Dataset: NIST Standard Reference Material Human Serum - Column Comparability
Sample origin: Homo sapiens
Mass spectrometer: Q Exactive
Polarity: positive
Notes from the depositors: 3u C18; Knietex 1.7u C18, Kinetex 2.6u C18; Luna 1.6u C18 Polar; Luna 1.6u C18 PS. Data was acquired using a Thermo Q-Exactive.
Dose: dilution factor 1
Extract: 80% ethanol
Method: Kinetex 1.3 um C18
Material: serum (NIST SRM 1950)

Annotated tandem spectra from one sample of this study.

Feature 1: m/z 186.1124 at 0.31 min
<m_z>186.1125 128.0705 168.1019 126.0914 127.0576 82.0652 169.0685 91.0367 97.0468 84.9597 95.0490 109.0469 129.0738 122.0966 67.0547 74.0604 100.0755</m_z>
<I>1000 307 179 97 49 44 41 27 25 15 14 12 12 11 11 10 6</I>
<assignment>"C9H16NO3+ (precursor)" "C6H10NO2+ loss of C3H6O" "C9H14NO2+ loss of H2O" "C7H12NO+ loss of C2H4O2" "" "C5H8N+" "" "" "" "" "C6H7O+ loss of C3H9NO2" "" "" "" "" "" ""</assignment>
Call: Ion formula C9H16NO3+; adduct and structure open. (p = 1.00)

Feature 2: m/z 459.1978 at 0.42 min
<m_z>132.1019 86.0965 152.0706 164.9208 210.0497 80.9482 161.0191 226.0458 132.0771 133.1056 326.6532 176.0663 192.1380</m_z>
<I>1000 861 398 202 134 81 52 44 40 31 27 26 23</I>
<assignment>"C6H14NO2+" "C5H12N+" "C8H10NO2+" "" "C6H6N6O3+•" "" "C4H5N2O5+" "C8H8N3O5+" "" "" "" "" ""</assignment>
Call: Formula only (level 4): C21H26N6O6, [M+H]+.

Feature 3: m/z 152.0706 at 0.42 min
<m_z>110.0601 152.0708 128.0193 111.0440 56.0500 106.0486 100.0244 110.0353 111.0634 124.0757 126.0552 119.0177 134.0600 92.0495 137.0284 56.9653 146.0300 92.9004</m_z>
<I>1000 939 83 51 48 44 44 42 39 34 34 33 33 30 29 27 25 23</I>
<assignment>"C6H8NO+ loss of C2H2O" "C8H10NO2+ (precursor)" "" "C6H7O2+ loss of C2H3N" "C3H6N+ loss of C5H4O2" "" "" "" "" "" "" "" "" "" "" "" "" ""</assignment>
Call: Best structure, with high confidence: Acetaminophen, CC(=O)Nc1ccc(O)cc1 (C8H9NO2, [M+H]+). Class: Phenols. (p = 0.91).
Structure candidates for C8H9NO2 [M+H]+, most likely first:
- Acetaminophen, CC(=O)Nc1ccc(O)cc1 91%
- none of these 9%

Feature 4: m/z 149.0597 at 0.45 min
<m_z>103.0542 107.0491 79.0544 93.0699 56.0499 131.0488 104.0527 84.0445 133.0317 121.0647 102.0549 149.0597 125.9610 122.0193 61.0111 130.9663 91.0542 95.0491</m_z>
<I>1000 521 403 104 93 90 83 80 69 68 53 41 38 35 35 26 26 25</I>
<assignment>"C8H7+ loss of CH2O2" "C7H7O+ loss of C2H2O" "C6H7+ loss of C3H2O2" "C7H9+ loss of C2O2" "" "C9H7O+ loss of H2O" "" "" "" "C8H9O+ loss of CO" "" "C9H9O2+ (precursor)" "" "" "" "" "" ""</assignment>
Call: Likely formula C9H8O2 ([M+H]+, ion C9H9O2+). (p = 0.98)

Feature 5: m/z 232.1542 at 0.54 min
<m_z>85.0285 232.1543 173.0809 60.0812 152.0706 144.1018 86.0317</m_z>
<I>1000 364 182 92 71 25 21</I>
<assignment>"C4H5O2+" "C11H22NO4+ (precursor)" "C8H13O4+ loss of C3H9N" "C3H10N+" "" "C7H14NO2+ loss of C4H8O2" ""</assignment>
Call: CAR 4:0, C11H22NO4, [M]+ (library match). Compound class: acylcarnitine.

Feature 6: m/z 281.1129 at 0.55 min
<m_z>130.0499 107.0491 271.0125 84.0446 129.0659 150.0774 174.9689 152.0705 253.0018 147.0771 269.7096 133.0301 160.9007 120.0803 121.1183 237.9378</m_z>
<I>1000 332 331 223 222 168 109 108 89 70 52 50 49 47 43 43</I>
<assignment>"C5H8NO3+" "C7H7O+" "" "C4H6NO+" "C5H9N2O2+" "" "" "C8H10NO2+" "" "C5H11N2O3+" "" "" "" "C8H10N+" "" ""</assignment>
Call: Likely formula C13H16N2O5 ([M+H]+, ion C13H17N2O5+). Class: Carboxylic acids and derivatives. (p = 0.95).
Structure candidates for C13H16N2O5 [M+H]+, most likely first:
- NC(=O)CCC(NC(=O)Cc1ccc(O)cc1)C(=O)O (in silico) 21%
- 3-hydroxyphenylacetoylglutamine, NC(=O)CCC(NC(=O)Cc1cccc(O)c1)C(=O)O 8%
- none of these 71%

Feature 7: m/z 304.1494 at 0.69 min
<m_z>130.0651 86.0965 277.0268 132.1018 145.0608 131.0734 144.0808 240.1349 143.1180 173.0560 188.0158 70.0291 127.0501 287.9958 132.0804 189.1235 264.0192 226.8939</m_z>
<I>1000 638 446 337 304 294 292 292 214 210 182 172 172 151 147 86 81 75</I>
<assignment>"C9H8N+" "C5H12N+" "" "C6H14NO2+" "C5H9N2O3+" "C9H9N+•" "C10H10N+" "C11H18N3O3+ loss of CH2O2 + H2O" "C7H15N2O+" "C6H9N2O4+" "" "C3H4NO+" "C5H7N2O2+" "" "C9H10N+" "C8H17N2O3+" "" ""</assignment>
Call: Likely formula C12H21N3O6 ([M+H]+, ion C12H22N3O6+). (p = 0.97).
Structure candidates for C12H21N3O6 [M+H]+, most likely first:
- Asp-Gly-Leu, CC(C)CC(NC(=O)CNC(=O)C(N)CC(=O)O)C(=O)O 11%
- Asp-Gly-Ile, CCC(C)C(NC(=O)CNC(=O)C(N)CC(=O)O)C(=O)O 6%
- none of these 83%

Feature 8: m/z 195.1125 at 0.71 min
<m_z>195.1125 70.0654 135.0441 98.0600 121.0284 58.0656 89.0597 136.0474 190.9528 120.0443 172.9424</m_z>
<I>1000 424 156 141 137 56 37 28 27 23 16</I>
<assignment>"C10H15N2O2+ (precursor)" "C4H8N+" "C8H7O2+ loss of C2H8N2" "C5H8NO+ loss of C5H7NO" "C7H5O2+ loss of C3H10N2" "C3H8N+" "" "" "" "C7H6NO+ loss of C3H9NO" ""</assignment>
Call: Likely formula C10H14N2O2 ([M+H]+, ion C10H15N2O2+). (p = 0.92).
Structure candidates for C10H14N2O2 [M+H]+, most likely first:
- O=C1C2CCCN2C(=O)C2CCCN12 53%
- C=CCC1NC(=O)C2CCCN2C1=O 3%
- none of these 44%

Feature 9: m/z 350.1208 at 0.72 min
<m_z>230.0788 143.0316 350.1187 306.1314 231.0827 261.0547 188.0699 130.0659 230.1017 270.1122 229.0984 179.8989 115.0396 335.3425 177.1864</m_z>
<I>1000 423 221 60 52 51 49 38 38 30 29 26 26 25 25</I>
<assignment>"C11H13NNaO3+" "C4H8NaO4+" "C15H21NNaO7+ (precursor)" "C14H21NNaO5+ loss of CO2" "" "" "C11H10NO2+" "" "" "" "" "" "" "" ""</assignment>
Call: Likely formula C15H21NO7 ([M+Na]+, ion C15H21NNaO7+). Class: Carboxylic acids and derivatives. (p = 0.98).
Structure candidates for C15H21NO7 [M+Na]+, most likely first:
- O=CC(NC(Cc1ccccc1)C(=O)O)C(O)C(O)C(O)CO 15%
- none of these 85%

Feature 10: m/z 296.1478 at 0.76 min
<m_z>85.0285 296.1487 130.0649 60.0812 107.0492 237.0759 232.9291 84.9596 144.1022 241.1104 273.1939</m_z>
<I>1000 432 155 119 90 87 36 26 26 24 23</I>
<assignment>"C4H5O2+" "C15H22NO5+ (precursor)" "C9H8N+" "C3H10N+" "C7H7O+" "C12H13O5+ loss of C3H9N" "" "" "" "" ""</assignment>
Call: Ion formula C15H22NO5+; adduct and structure open. Class: Fatty Acyls. (p = 1.00).
Structure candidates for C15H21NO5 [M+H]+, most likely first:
- 4-hydroxyphenylacetoylcarnitine, C[N+](C)(C)CC(CC(=O)[O-])OC(=O)Cc1ccc(O)cc1 28%
- C[N+](C)(C)CC(CC(=O)[O-])OC(=O)Cc1cccc(O)c1 (in silico) 3%
- none of these 69%

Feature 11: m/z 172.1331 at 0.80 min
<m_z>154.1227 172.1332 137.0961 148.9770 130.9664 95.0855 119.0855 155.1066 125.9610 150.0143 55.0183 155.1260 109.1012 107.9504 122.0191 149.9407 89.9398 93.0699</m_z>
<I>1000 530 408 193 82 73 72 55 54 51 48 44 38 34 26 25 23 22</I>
<assignment>"C9H16NO+ loss of H2O" "C9H18NO2+ (precursor)" "C9H13O+ loss of H2O + NH3" "" "" "C7H11+ loss of C2H7NO2" "C9H11+ loss of 2 H2O + NH3" "C9H15O2+ loss of NH3" "" "" "C3H3O+" "" "C8H13+ loss of CH5NO2" "" "" "" "" "C7H9+ loss of C2H9NO2"</assignment>
Call: [M+H]+, C9H17NO2, NCC1(CC(=O)O)CCCCC1, gabapentin [level 2]. Compound class: Organic acids and derivatives / Carboxylic acids and derivatives.

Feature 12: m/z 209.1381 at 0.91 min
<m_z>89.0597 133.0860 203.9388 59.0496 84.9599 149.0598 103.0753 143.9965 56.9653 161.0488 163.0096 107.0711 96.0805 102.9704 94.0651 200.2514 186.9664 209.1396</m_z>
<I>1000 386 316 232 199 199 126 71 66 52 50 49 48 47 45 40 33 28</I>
<assignment>"C4H9O2+" "C6H13O3+ loss of C3H8O2" "" "C3H7O+" "" "" "C5H11O2+" "" "" "" "" "C4H11O3+" "" "" "" "" "" "C9H21O5+ (precursor)"</assignment>
Call: Likely formula C9H20O5 ([M+H]+, ion C9H21O5+). Class: Organooxygen compounds. (p = 0.98).
Structure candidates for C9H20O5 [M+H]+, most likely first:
- COCCOCCOCCOCCO 11%
- 2-[2-[2-(2-hydroxyethoxy)ethoxy]ethoxy]propan-1-ol, CC(CO)OCCOCCOCCO (in silico) 7%
- 3-[2-[2-(2-hydroxyethoxy)ethoxy]ethoxy]propan-1-ol, OCCCOCCOCCOCCO (in silico) 4%
- none of these 78%

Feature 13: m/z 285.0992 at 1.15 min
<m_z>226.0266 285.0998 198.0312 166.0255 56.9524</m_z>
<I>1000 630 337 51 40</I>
<assignment>"C11H9KNO2+ loss of C3H9N" "C14H18KN2O2+ (precursor)" "C10H9KNO+ loss of C4H9NO" "C6H9KNO2+" ""</assignment>
Call: Ion formula C14H18KN2O2+; adduct and structure open. Another ion of the same compound would help confirm this. (p = 0.91)

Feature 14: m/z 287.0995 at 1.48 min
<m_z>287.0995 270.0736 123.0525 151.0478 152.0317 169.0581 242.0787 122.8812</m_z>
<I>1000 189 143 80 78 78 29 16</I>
<assignment>"C13H16N2NaO4+ (precursor)" "C13H13NNaO4+ loss of NH3" "C4H8N2NaO+" "C5H8N2NaO2+" "C5H7NNaO3+" "C5H10N2NaO3+" "" ""</assignment>
Call: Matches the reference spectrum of Phenylacetylglutamine. Formula C13H16N2O4, ion [M+Na]+, structure N=C(O)CCC(N=C(O)Cc1ccccc1)C(=O)O. Belongs to Organic acids and derivatives > Carboxylic acids and derivatives.

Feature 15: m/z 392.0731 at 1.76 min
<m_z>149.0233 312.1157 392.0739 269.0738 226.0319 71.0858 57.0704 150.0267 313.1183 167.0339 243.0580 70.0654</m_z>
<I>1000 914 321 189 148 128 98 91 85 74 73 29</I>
<assignment>"C8H5O3+" "C17H18N3OS+ loss of SO3" "C17H18N3O4S2+ (precursor)" "C15H13N2OS+" "" "C5H11+" "C4H9+" "" "" "C8H7O4+" "C13H11N2OS+" ""</assignment>
Call: Likely formula C17H17N3O4S2 ([M+H]+, ion C17H18N3O4S2+). Class: Benzothiazepines. (p = 0.93).
Structure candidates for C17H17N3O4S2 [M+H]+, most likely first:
- O=S(=O)(O)Oc1ccc2c(c1)Sc1ccccc1C(N1CCNCC1)=N2 (in silico) 18%
- none of these 82%

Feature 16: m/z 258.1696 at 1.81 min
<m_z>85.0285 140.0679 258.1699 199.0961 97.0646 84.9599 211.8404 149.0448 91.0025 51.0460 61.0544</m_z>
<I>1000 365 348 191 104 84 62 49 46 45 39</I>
<assignment>"C4H5O2+" "" "C13H24NO4+ (precursor)" "C10H15O4+ loss of C3H9N" "C6H9O+" "" "" "" "C2H3O4+" "" ""</assignment>
Call: Ion formula C13H24NO4+; adduct and structure open. Class: Fatty Acyls. (p = 1.00)

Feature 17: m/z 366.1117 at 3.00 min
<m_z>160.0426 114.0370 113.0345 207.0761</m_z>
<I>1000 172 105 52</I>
<assignment>"C6H10NO2S+" "C5H8NS+" "C4H5N2O2+" "C10H11N2O3+"</assignment>
Call: Likely formula C16H19N3O5S ([M+H]+, ion C16H20N3O5S+). Class: Peptidomimetics. (p = 0.99).
Structure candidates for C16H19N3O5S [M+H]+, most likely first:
- amoxicillin diketopiperazine, CC1(C)SC(C2NC(=O)C(c3ccc(O)cc3)NC2=O)NC1C(=O)O 18%
- none of these 82%

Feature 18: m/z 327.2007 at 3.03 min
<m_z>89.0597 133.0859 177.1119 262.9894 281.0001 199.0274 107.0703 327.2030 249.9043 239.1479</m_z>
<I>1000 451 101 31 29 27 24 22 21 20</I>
<assignment>"C4H9O2+" "C6H13O3+" "C8H17O4+" "" "" "" "" "C14H31O8+ (precursor)" "" ""</assignment>
Call: Best structure, with high confidence: heptaethylene glycol, OCCOCCOCCOCCOCCOCCOCCO (C14H30O8, [M+H]+). Class: Organooxygen compounds. (p = 0.96).
Structure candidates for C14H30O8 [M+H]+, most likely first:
- heptaethylene glycol, OCCOCCOCCOCCOCCOCCOCCO 96%
- none of these 4%

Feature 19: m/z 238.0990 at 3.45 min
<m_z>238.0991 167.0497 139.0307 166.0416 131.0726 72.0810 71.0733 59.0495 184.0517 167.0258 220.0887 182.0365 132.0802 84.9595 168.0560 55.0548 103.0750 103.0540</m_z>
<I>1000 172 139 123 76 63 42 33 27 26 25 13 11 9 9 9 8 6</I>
<assignment>"C13H17ClNO+ (precursor)" "C9H10ClN+•" "C8H8Cl+ loss of C5H9NO" "C9H9ClN+ loss of C4H8O" "C9H9N+•" "C4H10N+" "" "" "C9H11ClNO+ loss of C4H6" "C9H8ClO+ loss of C4H9N" "C13H15ClN+ loss of H2O" "C9H9ClNO+ loss of C4H8" "C9H10N+" "" "" "C4H7+" "" "C8H7+"</assignment>
Call: [M+H-H2O]+, C13H18ClNO2, C1OC(O)(c2cccc(Cl)c2)C(C)NC1(C)C, Radafaxine [level 2] Could also be hydroxybupropion (CC(NC(C)(C)CO)C(=O)c1cccc(Cl)c1). Belongs to Organoheterocyclic compounds / Oxazinanes.

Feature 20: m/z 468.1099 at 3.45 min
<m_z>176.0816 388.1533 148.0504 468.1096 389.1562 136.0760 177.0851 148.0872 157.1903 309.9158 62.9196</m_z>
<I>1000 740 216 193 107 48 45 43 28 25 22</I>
<assignment>"C9H10N3O+" "C19H23ClN5O2+ loss of SO3" "C7H6N3O+" "C19H23ClN5O5S+ (precursor)" "" "C8H10NO+" "" "C8H10N3+" "" "" ""</assignment>
Call: Likely formula C19H22ClN5O5S ([M+H]+, ion C19H23ClN5O5S+). Class: Diazinanes. (p = 0.97).
Structure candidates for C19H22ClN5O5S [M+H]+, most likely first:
- O=c1n(CCCN2CCN(c3ccc(OS(=O)(=O)O)c(Cl)c3)CC2)nc2ccccn12 (in silico) 14%
- O=c1n(CCCN2CCN(c3ccc(Cl)c(OS(=O)(=O)O)c3)CC2)nc2ccccn12 (in silico) 8%
- none of these 78%
